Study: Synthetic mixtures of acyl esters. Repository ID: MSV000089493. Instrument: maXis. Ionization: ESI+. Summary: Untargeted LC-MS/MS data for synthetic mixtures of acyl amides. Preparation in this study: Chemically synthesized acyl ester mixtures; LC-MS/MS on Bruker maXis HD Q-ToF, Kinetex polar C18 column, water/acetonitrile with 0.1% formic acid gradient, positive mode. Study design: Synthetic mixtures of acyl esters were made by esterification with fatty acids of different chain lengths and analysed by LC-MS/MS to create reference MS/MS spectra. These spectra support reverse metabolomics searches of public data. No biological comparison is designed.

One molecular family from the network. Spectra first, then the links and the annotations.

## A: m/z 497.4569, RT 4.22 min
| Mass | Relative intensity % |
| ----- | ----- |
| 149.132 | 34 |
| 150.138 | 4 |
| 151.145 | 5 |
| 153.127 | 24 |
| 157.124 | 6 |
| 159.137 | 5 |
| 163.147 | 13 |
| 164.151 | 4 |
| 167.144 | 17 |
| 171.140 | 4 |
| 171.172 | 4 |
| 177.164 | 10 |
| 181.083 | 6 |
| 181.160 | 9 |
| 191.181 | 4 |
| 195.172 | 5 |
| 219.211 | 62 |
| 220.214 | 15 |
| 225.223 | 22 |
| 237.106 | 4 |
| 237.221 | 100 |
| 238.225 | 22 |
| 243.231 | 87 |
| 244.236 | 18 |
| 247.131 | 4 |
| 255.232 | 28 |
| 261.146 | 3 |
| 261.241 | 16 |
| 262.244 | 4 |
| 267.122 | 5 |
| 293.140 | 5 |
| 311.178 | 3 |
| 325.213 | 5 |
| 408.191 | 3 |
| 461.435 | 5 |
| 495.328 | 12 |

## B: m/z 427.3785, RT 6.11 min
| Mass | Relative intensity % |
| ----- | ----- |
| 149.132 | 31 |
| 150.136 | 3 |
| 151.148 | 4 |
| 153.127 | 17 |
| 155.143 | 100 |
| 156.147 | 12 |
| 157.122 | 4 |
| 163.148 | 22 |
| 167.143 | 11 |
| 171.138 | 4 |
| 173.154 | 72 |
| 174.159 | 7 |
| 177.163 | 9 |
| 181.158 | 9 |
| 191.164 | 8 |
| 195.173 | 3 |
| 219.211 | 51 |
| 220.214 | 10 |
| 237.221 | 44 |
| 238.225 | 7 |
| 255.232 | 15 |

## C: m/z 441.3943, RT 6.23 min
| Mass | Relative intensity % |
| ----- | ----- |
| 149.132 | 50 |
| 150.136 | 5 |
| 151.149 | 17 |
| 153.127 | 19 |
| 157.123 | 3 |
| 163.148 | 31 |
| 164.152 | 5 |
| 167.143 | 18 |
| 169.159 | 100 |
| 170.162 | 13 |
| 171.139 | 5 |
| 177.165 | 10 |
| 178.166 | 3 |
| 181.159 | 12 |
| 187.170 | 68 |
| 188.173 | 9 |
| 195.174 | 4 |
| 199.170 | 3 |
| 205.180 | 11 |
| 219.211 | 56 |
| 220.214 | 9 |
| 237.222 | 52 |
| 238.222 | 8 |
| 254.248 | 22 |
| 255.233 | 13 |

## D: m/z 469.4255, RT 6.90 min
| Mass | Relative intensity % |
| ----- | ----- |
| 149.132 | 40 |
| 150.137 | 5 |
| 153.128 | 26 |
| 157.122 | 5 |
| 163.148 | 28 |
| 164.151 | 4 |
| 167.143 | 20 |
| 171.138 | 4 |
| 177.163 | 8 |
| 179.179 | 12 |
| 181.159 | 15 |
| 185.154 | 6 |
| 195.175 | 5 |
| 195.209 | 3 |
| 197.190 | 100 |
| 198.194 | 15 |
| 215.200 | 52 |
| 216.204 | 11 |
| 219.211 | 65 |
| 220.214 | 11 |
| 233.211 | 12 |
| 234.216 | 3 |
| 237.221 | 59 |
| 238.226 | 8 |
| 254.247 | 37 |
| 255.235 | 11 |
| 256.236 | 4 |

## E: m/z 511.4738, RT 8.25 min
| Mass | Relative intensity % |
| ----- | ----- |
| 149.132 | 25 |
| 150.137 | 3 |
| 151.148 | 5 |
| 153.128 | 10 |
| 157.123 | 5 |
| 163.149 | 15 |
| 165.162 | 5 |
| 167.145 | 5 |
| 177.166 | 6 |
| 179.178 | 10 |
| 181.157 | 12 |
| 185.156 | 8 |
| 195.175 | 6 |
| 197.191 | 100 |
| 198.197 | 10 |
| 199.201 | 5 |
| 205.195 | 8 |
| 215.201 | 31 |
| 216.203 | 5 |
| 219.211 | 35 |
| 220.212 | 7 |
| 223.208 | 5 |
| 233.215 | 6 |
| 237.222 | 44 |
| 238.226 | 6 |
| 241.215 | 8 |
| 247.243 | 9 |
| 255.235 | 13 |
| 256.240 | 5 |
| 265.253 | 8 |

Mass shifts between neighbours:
C - B: 14.016 (+CH2)
D - B: 42.047 (+C3H6)
A - B: 70.078 (+C5H10)
E - D: 42.048 (+C3H6)

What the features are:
B: Level 2: 3-hydroxy palmitic acid-C10:0 | C26H50O4 | [M+H]+ | CCCCCCCCCCCCCC(CC(=O)O)OC(=O)CCCCCCCCC Branching and double-bond position are not determined by this spectrum.
C: [M+H]+, C27H52O4, OC(=O)CC(CCCCCCCCCCCCC)OC(=O)CCCCCCCCCC, 3-hydroxy palmitic acid-C11:0 [level 2] The spectrum does not place double bonds or branches.
D: [M+H]+, C29H56O4, CCCCCCCCCCCCCC(CC(=O)O)OC(=O)CCCCCCCCCCCC, 3-hydroxy palmitic acid-C13:0 [level 2] Chain isomers are possible.
A: Tentative: 3-hydroxy palmitic acid-C15:0 (C31H60O4, [M+H]+), C(CCCCCCCCCCCC)C(CC(=O)O)OC(=O)CCCCCCCCCCCCCC, or a close isomer. Chain, branch and double-bond positions are not determined.
E: Fragments: 237.222 C16H29O+, 197.191 C13H25O+. Ion formula C32H63O4+; adduct and structure open. Estimated probability 0.99.
